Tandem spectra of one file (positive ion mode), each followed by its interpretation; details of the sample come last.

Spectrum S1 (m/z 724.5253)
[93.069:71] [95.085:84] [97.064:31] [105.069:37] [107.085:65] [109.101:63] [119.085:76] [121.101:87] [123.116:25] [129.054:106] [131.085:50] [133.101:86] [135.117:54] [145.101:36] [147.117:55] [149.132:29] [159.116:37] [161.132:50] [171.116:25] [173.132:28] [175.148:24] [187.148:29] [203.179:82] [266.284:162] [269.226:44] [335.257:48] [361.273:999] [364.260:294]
The ion is C41H75NO7P+. Estimated probability 1.00. Observed at 55.0 min.
Peak assignments: 93.069 C7H9+; 95.085 C7H11+; 107.085 C8H11+; 109.101 C8H13+; 119.085 C9H11+; 121.101 C9H13+; 129.054 C6H9O3+; 131.085 C10H11+; 133.101 C10H13+; 135.117 C10H15+; 147.117 C11H15+; 161.132 C12H17+; 203.179 C15H23+; 266.284 C18H36N+; 269.226 C20H29+; 335.257 C21H35O3+; 361.273 C23H37O3+; 364.260 C18H39NO4P+

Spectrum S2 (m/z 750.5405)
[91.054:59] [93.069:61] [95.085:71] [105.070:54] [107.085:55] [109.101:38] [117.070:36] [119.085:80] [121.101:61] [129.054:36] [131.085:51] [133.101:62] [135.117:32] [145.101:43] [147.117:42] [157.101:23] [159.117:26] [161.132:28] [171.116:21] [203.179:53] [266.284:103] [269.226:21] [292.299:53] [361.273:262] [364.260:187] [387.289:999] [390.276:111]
The ion is C43H77NO7P+. Estimated probability 1.00. Observed at 55.7 min.
Peak assignments: 91.054 C7H7+; 93.069 C7H9+; 95.085 C7H11+; 105.070 C8H9+; 107.085 C8H11+; 119.085 C9H11+; 121.101 C9H13+; 131.085 C10H11+; 133.101 C10H13+; 145.101 C11H13+; 147.117 C11H15+; 203.179 C15H23+; 266.284 C18H36N+; 292.299 C20H38N+; 361.273 C23H37O3+; 364.260 C18H39NO4P+; 387.289 C25H39O3+; 390.276 C20H41NO4P+

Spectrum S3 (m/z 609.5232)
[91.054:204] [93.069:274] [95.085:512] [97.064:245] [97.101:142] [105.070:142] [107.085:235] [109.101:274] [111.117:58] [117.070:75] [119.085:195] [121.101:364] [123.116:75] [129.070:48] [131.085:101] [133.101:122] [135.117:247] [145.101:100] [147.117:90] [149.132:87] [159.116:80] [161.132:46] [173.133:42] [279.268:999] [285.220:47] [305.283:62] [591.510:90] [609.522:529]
Ion C41H69O3+; neutral C41H68O3, RDBE 8; structure open. Observed at 55.8 min.
Peak assignments: 91.054 C7H7+; 93.069 C7H9+; 95.085 C7H11+; 97.064 C6H9O+; 97.101 C7H13+; 105.070 C8H9+; 107.085 C8H11+; 109.101 C8H13+; 111.117 C8H15+; 117.070 C9H9+; 119.085 C9H11+; 121.101 C9H13+; 123.116 C9H15+; 129.070 C10H9+; 131.085 C10H11+; 133.101 C10H13+; 135.117 C10H15+; 145.101 C11H13+; 147.117 C11H15+; 149.132 C11H17+; 159.116 C12H15+; 161.132 C12H17+; 173.133 C13H17+; 279.268 C19H35O+; 285.220 C20H29O+; 305.283 C21H37O+; 591.510 C41H67O2+ loss of H2O; 609.522 precursor

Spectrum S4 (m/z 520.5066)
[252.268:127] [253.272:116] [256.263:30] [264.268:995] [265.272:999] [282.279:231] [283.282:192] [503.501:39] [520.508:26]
Level 3: Cer 18:1;O2/16:0 | C34H67NO3 | [M+H-H2O]+. Observed at 56.0 min.
Peak assignments: 252.268 C17H34N+; 264.268 C18H34N+; 282.279 C18H36NO+; 520.508 precursor

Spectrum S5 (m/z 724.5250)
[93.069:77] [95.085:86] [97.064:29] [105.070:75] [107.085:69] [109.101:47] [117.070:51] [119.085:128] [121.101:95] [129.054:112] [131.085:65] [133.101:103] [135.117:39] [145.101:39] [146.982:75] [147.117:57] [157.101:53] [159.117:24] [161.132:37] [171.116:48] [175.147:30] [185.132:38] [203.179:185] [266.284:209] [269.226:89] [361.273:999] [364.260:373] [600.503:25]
The ion is C41H75NO7P+. Estimated probability 1.00. Observed at 56.0 min.
Peak assignments: 93.069 C7H9+; 95.085 C7H11+; 105.070 C8H9+; 107.085 C8H11+; 109.101 C8H13+; 117.070 C9H9+; 119.085 C9H11+; 121.101 C9H13+; 129.054 C6H9O3+; 131.085 C10H11+; 133.101 C10H13+; 147.117 C11H15+; 157.101 C12H13+; 171.116 C13H15+; 203.179 C15H23+; 266.284 C18H36N+; 269.226 C20H29+; 361.273 C23H37O3+; 364.260 C18H39NO4P+

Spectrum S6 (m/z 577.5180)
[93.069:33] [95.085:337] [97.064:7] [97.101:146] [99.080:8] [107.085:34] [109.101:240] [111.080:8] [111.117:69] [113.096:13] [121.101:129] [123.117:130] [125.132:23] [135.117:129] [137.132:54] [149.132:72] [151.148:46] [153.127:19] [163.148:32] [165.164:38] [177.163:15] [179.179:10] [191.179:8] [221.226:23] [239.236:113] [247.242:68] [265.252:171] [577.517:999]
The ion is C37H69O4+. Estimated probability 1.00. Observed at 56.1 min.
Peak assignments: 93.069 C7H9+; 95.085 C7H11+; 97.101 C7H13+; 107.085 C8H11+; 109.101 C8H13+; 111.117 C8H15+; 121.101 C9H13+; 123.117 C9H15+; 125.132 C9H17+; 135.117 C10H15+; 137.132 C10H17+; 149.132 C11H17+; 151.148 C11H19+; 153.127 C10H17O+; 163.148 C12H19+; 165.164 C12H21+; 177.163 C13H21+; 221.226 C16H29+; 239.236 C16H31O+; 247.242 C18H31+; 265.252 C18H33O+; 577.517 precursor

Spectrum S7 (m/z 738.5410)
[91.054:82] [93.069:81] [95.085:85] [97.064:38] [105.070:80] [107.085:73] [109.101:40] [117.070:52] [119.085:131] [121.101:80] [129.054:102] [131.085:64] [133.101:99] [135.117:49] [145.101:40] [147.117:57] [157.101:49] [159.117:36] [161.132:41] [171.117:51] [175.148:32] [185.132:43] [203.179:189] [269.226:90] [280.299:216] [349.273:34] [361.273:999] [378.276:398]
The ion is C42H77NO7P+. Class: Glycerophospholipids. Estimated probability 1.00. Observed at 56.5 min.
Peak assignments: 91.054 C7H7+; 93.069 C7H9+; 95.085 C7H11+; 105.070 C8H9+; 107.085 C8H11+; 117.070 C9H9+; 119.085 C9H11+; 121.101 C9H13+; 129.054 C6H9O3+; 131.085 C10H11+; 133.101 C10H13+; 135.117 C10H15+; 147.117 C11H15+; 157.101 C12H13+; 161.132 C12H17+; 171.117 C13H15+; 185.132 C14H17+; 203.179 C15H23+; 269.226 C20H29+; 280.299 C19H38N+; 361.273 C23H37O3+; 378.276 C19H41NO4P+

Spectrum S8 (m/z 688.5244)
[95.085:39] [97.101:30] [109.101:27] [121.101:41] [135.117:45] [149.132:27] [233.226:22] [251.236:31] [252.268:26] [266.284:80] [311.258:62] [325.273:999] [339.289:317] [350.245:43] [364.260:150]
Likely formula C38H74NO7P ([M+H]+, ion C38H75NO7P+). Class: Glycerophospholipids. Estimated probability 1.00. Observed at 56.6 min.
Peak assignments: 121.101 C9H13+; 135.117 C10H15+; 266.284 C18H36N+; 311.258 C19H35O3+; 325.273 C20H37O3+; 339.289 C21H39O3+; 350.245 C17H37NO4P+; 364.260 C18H39NO4P+

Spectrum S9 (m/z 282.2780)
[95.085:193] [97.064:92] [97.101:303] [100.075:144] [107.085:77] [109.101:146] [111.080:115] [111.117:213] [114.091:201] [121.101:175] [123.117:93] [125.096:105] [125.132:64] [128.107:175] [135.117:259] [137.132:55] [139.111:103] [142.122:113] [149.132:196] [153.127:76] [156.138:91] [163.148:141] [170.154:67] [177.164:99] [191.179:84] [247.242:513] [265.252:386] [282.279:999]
Lipid FA 18:1 amide (C18H35NO, [M+H]+), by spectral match. Observed at 56.6 min.
Peak assignments: 95.085 C7H11+; 97.064 C6H9O+; 97.101 C7H13+; 100.075 C5H10NO+; 107.085 C8H11+; 109.101 C8H13+; 111.080 C7H11O+; 111.117 C8H15+; 114.091 C6H12NO+; 121.101 C9H13+; 123.117 C9H15+; 125.096 C8H13O+; 125.132 C9H17+; 128.107 C7H14NO+; 135.117 C10H15+; 137.132 C10H17+; 139.111 C9H15O+; 142.122 C8H16NO+; 149.132 C11H17+; 153.127 C10H17O+; 156.138 C9H18NO+; 170.154 C10H20NO+; 247.242 C18H31+ loss of H2O + NH3; 265.252 C18H33O+ loss of NH3; 282.279 precursor

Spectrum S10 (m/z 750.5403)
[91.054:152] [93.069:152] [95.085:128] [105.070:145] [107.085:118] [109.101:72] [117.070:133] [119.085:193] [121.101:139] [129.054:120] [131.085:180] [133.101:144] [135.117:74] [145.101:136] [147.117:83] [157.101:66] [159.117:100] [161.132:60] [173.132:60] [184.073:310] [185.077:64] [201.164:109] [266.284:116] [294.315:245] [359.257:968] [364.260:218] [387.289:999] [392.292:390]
The ion is C43H77NO7P+. Estimated probability 1.00. Observed at 56.8 min.
Peak assignments: 91.054 C7H7+; 93.069 C7H9+; 95.085 C7H11+; 105.070 C8H9+; 107.085 C8H11+; 109.101 C8H13+; 117.070 C9H9+; 119.085 C9H11+; 121.101 C9H13+; 129.054 C6H9O3+; 131.085 C10H11+; 133.101 C10H13+; 135.117 C10H15+; 145.101 C11H13+; 147.117 C11H15+; 157.101 C12H13+; 159.117 C12H15+; 161.132 C12H17+; 173.132 C13H17+; 184.073 C5H15NO4P+; 201.164 C15H21+; 266.284 C18H36N+; 294.315 C20H40N+; 359.257 C23H35O3+; 364.260 C18H39NO4P+; 387.289 C25H39O3+; 392.292 C20H43NO4P+

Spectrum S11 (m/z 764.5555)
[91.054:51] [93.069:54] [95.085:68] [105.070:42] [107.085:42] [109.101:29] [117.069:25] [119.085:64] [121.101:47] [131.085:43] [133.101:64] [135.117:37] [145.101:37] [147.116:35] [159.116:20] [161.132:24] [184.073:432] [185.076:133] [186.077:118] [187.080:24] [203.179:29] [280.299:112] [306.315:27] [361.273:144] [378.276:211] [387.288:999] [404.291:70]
The ion is C44H79NO7P+. Estimated probability 1.00. Observed at 57.2 min.
Peak assignments: 91.054 C7H7+; 93.069 C7H9+; 95.085 C7H11+; 105.070 C8H9+; 107.085 C8H11+; 119.085 C9H11+; 121.101 C9H13+; 131.085 C10H11+; 133.101 C10H13+; 184.073 C5H15NO4P+; 280.299 C19H38N+; 361.273 C23H37O3+; 378.276 C19H41NO4P+; 387.288 C25H39O3+; 404.291 C21H43NO4P+

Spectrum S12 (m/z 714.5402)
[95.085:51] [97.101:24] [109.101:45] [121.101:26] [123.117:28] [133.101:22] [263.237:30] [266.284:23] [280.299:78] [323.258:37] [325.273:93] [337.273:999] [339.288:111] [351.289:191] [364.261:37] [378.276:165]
The ion is C40H77NO7P+. Class: Glycerophospholipids. Estimated probability 0.99. Observed at 57.5 min.
Peak assignments: 95.085 C7H11+; 109.101 C8H13+; 280.299 C19H38N+; 325.273 C20H37O3+; 337.273 C21H37O3+; 339.288 C21H39O3+; 351.289 C22H39O3+; 378.276 C19H41NO4P+

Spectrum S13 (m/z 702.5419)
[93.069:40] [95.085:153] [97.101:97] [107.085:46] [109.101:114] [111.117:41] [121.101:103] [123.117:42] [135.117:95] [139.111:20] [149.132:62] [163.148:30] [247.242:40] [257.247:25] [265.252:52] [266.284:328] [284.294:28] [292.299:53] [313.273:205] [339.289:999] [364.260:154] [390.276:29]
Likely formula C39H76NO7P ([M+H]+, ion C39H77NO7P+). Class: Glycerophospholipids. Estimated probability 0.95. Observed at 57.7 min.
Peak assignments: 95.085 C7H11+; 97.101 C7H13+; 107.085 C8H11+; 109.101 C8H13+; 111.117 C8H15+; 121.101 C9H13+; 123.117 C9H15+; 135.117 C10H15+; 149.132 C11H17+; 265.252 C18H33O+; 266.284 C18H36N+; 292.299 C20H38N+; 313.273 C19H37O3+; 339.289 C21H39O3+; 364.260 C18H39NO4P+

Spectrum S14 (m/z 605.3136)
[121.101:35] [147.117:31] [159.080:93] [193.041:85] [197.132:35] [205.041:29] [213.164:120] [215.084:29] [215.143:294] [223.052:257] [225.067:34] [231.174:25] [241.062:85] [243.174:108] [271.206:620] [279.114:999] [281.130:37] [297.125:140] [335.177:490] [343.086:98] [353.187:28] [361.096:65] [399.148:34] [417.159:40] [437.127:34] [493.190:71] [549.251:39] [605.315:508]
Putatively Bis (2,4-di-tert-butylphenyl) pentaerythritol diphosphite (C33H50O6P2, [M+H]+): CC(C)(C)c1cc(C(C)(C)C)ccc1OP1OCC2(CO1)COP(Oc1ccc(C(C)(C)C)cc1C(C)(C)C)OC2. Observed at 57.8 min.
Peak assignments: 159.080 C11H11O+; 213.164 C16H21+; 215.143 C15H19O+; 223.052 C11H12O3P+; 243.174 C17H23O+; 271.206 C19H27O+; 279.114 C15H20O3P+; 335.177 C19H28O3P+; 605.315 precursor

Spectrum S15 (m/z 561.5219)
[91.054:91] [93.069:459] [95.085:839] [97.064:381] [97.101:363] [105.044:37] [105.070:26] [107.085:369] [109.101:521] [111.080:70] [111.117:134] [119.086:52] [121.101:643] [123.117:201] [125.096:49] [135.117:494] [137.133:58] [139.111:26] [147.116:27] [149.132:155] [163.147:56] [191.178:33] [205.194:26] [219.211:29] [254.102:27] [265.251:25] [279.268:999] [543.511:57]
Ion formula probably C37H69O3+. Estimated probability 0.87. Observed at 57.9 min.
Peak assignments: 91.054 C7H7+; 93.069 C7H9+; 95.085 C7H11+; 97.064 C6H9O+; 97.101 C7H13+; 107.085 C8H11+; 109.101 C8H13+; 111.080 C7H11O+; 111.117 C8H15+; 119.086 C9H11+; 121.101 C9H13+; 123.117 C9H15+; 125.096 C8H13O+; 135.117 C10H15+; 137.133 C10H17+; 149.132 C11H17+; 163.147 C12H19+; 279.268 C19H35O+; 543.511 C37H67O2+ loss of H2O

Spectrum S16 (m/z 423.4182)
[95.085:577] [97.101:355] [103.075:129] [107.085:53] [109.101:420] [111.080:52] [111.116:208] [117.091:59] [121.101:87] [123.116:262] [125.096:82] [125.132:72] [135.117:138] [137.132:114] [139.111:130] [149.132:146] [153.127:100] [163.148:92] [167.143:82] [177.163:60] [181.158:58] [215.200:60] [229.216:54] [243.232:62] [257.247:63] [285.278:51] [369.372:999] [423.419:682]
Level 4: C28H55O2+. Observed at 58.1 min.
Peak assignments: 95.085 C7H11+; 97.101 C7H13+; 103.075 C5H11O2+; 107.085 C8H11+; 109.101 C8H13+; 111.080 C7H11O+; 111.116 C8H15+; 117.091 C6H13O2+; 121.101 C9H13+; 123.116 C9H15+; 125.096 C8H13O+; 125.132 C9H17+; 135.117 C10H15+; 137.132 C10H17+; 139.111 C9H15O+; 149.132 C11H17+; 153.127 C10H17O+; 163.148 C12H19+; 167.143 C11H19O+; 177.163 C13H21+; 181.158 C12H21O+; 215.200 C13H27O2+; 229.216 C14H29O2+; 243.232 C15H31O2+; 257.247 C16H33O2+; 285.278 C18H37O2+; 369.372 C24H49O2+ loss of C4H6; 423.419 precursor

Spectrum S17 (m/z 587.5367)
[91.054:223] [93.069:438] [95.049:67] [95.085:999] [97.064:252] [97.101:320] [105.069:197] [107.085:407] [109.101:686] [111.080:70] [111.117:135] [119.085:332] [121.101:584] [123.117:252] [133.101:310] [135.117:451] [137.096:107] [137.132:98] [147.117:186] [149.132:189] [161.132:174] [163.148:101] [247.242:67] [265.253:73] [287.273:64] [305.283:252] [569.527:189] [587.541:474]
Ion formula probably C39H71O3+. Estimated probability 0.71. Observed at 58.2 min.
Peak assignments: 91.054 C7H7+; 93.069 C7H9+; 95.049 C6H7O+; 95.085 C7H11+; 97.064 C6H9O+; 97.101 C7H13+; 105.069 C8H9+; 107.085 C8H11+; 109.101 C8H13+; 111.080 C7H11O+; 111.117 C8H15+; 119.085 C9H11+; 121.101 C9H13+; 123.117 C9H15+; 133.101 C10H13+; 135.117 C10H15+; 137.096 C9H13O+; 137.132 C10H17+; 147.117 C11H15+; 149.132 C11H17+; 161.132 C12H17+; 163.148 C12H19+; 247.242 C18H31+; 265.253 C18H33O+; 287.273 C21H35+; 305.283 C21H37O+; 569.527 C39H69O2+ loss of H2O; 587.541 precursor

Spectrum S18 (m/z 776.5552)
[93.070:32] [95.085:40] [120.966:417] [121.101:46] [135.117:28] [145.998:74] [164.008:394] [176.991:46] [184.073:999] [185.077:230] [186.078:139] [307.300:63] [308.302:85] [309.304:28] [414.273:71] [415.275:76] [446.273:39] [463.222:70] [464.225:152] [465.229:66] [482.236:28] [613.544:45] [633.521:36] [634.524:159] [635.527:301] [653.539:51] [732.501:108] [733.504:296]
The ion is best explained as C45H79NO7P+. Observed at 58.4 min.
Peak assignments: 95.085 C7H11+; 121.101 C9H13+; 184.073 C5H15NO4P+; 307.300 C21H39O+; 463.222 C25H36O6P+; 635.527 C42H69NO3+•; 733.504 C42H72NO7P+•

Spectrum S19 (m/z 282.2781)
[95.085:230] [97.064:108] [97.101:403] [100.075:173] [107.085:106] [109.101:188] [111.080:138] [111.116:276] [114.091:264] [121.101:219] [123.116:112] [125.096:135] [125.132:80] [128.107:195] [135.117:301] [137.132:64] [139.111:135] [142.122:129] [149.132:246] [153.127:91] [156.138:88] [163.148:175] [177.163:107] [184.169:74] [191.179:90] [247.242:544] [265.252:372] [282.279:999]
FA 18:1 amide, C18H35NO, [M+H]+ (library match). Observed at 58.6 min.
Peak assignments: 95.085 C7H11+; 97.064 C6H9O+; 97.101 C7H13+; 100.075 C5H10NO+; 107.085 C8H11+; 109.101 C8H13+; 111.080 C7H11O+; 111.116 C8H15+; 114.091 C6H12NO+; 121.101 C9H13+; 123.116 C9H15+; 125.096 C8H13O+; 125.132 C9H17+; 128.107 C7H14NO+; 135.117 C10H15+; 137.132 C10H17+; 139.111 C9H15O+; 142.122 C8H16NO+; 149.132 C11H17+; 153.127 C10H17O+; 156.138 C9H18NO+; 184.169 C11H22NO+ loss of C7H14; 247.242 C18H31+ loss of H2O + NH3; 265.252 C18H33O+ loss of NH3; 282.279 precursor

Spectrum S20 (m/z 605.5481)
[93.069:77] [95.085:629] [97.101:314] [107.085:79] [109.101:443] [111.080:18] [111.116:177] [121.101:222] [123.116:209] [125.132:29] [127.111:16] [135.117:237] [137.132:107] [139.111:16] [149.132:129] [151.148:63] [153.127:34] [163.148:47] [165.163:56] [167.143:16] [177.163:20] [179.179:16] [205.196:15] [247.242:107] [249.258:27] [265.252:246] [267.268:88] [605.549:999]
Likely formula C39H74O5 ([M+H-H2O]+, ion C39H73O4+). Estimated probability 0.95. Observed at 58.9 min.
Peak assignments: 93.069 C7H9+; 95.085 C7H11+; 97.101 C7H13+; 107.085 C8H11+; 109.101 C8H13+; 111.116 C8H15+; 121.101 C9H13+; 123.116 C9H15+; 125.132 C9H17+; 135.117 C10H15+; 137.132 C10H17+; 149.132 C11H17+; 151.148 C11H19+; 153.127 C10H17O+; 163.148 C12H19+; 165.163 C12H21+; 247.242 C18H31+; 249.258 C18H33+; 265.252 C18H33O+; 267.268 C18H35O+; 605.549 precursor

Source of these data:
Species: Homo sapiens
Mass spectrometer: LTQ Orbitrap Velos
Run details: time: 24 hours; material: Calu-3 2B4 cells; treatment: MERS-CoV expressing RFP infection; method: lipidomics, positive mode
Study: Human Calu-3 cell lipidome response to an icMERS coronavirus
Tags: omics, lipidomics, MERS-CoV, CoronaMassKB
